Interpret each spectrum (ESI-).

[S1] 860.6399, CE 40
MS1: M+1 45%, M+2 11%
- Abundant, over 20%: 60.909,61.987,63.018,78.958 [O3P-],100.119,111.852,177.803,189.216,193.943,193.969,281.248 [C18H33O2-],283.263 [C18H35O2-],295.263 [C19H35O2-],301.798,377.689,461.455,595.642,626.575,786.603 [C44H85NO8P-]
Call: [M+CH3COO]- of PC 18:0_19:1, C45H88NO8P (rule-based lipid annotation). Double-bond positions are not determined. Retention 6.8 min.

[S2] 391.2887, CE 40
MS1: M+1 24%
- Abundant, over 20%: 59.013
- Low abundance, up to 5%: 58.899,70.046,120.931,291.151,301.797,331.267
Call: Unassigned. Retention 6.9 min.

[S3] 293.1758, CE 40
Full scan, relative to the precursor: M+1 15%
- Abundant, over 20%: 136.088,193.159 [C13H21O-],220.146 [C14H20O2-•],221.154 [C14H21O2-],236.105 [C13H16O4-•],293.176 [C17H25O4- precursor]
- Less abundant, 5 to 20%: 177.092 [C11H13O2-],192.114 [C12H16O2-•],205.123 [C13H17O2-],236.130,249.185
- Low abundance, up to 5%: 71.013,96.959,118.094,236.078
Call: Formula only (level 4): ion C17H25O4-; adduct uncertain. Retention 6.9 min.

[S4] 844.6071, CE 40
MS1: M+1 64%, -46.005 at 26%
- Abundant, over 20%: 78.958,152.995 [C3H6O5P-],301.803,339.328,367.358 [C24H47O2-],757.574 [C43H82O8P-]
- Less abundant, 5 to 20%: 188.865,218.851,253.218,281.247,283.266,620.451 [C36H62NO7-],784.643,844.606 [C46H87NO10P- precursor]
Call: [M-H]- of PS 40:1, C46H88NO10P (rule-based lipid annotation). Retention 6.9 min.

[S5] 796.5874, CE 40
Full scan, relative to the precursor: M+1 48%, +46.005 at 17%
- Abundant, over 20%: 253.218 [C16H29O2-],279.234,281.248 [C18H33O2-],301.802,335.296 [C22H39O2-],796.592 [C45H83NO8P- precursor]
- Less abundant, 5 to 20%: 63.983,78.958 [O3P-],239.983,307.263 [C20H35O2-],309.278,337.314,343.211,363.327 [C24H43O2-],386.328,407.123,532.345,542.811
Call: C45H83NO8P-; most likely C45H84NO8P as [M-H]-. No structure assigned. (p = 0.97). Retention 6.9 min.

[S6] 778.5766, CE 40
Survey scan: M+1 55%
- Abundant, over 20%: 78.958,331.264 [C22H35O2-],333.280 [C22H37O2-],778.577 [C45H81NO7P- precursor]
- Less abundant, 5 to 20%: 61.987,140.011 [C2H7NO4P-],301.800,359.295 [C24H39O2-],462.299 [C23H45NO6P-],464.316
- Low abundance, up to 5%: 59.013,76.941,196.037 [C5H11NO5P-],218.090,267.271,329.248 [C22H33O2-],441.114,444.284
Call: C45H81NO7P-; most likely C45H82NO7P as [M-H]-. No structure assigned. (p = 0.94). Retention 6.8 min.

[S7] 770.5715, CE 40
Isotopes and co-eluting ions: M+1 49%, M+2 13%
- Abundant, over 20%: 253.217 [C16H29O2-],283.264 [C18H35O2-],307.264 [C20H35O2-],770.573 [C43H81NO8P- precursor]
- Less abundant, 5 to 20%: 78.958,140.011 [C2H7NO4P-],281.248 [C18H33O2-],301.796,309.280 [C20H37O2-],337.311 [C22H41O2-],480.310 [C23H47NO7P-]
- Low abundance, up to 5%: 129.101,151.992,196.038,238.975,275.135,279.233 [C18H31O2-],307.222,307.305,311.297,333.294,337.407,401.922,405.202,441.208,558.290
Call: Lipid: PE 38:2 (C43H82NO8P, [M-H]-). Only the total of carbons and double bonds is known. Retention 6.9 min.

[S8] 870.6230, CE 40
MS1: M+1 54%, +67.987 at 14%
- Abundant, over 20%: 78.958,152.995 [C3H6O5P-],281.249 [C18H33O2-],301.782,365.342 [C24H45O2-],367.359,783.594
- Less abundant, 5 to 20%: 96.969 [H2O4P-],253.219,478.682,503.352 [C27H52O6P-],614.610 [C38H80NO4-],796.636 [C47H89O7P-•]
Call: [M-H]- of PS 18:1_24:1, C48H90NO10P (rule-based lipid annotation). Retention 6.9 min.

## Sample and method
Source: Homo sapiens; Rickettsia parkeri
Mass spectrometer: Thermo Q Exactive HF hybrid Orbitrap
Study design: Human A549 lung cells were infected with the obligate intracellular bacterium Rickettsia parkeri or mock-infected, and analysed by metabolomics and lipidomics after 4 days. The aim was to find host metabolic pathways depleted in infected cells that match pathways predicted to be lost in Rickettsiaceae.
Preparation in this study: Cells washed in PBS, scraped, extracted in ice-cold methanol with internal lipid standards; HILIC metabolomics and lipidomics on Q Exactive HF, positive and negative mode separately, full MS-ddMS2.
Strain: A549
Material: A549 cells
Treatment: Rickettsia parkeri infection
Time: 4 days
Title: Evolutionary genomics identifies host-directed therapeutics to treat intracellular bacterial infections
Accession: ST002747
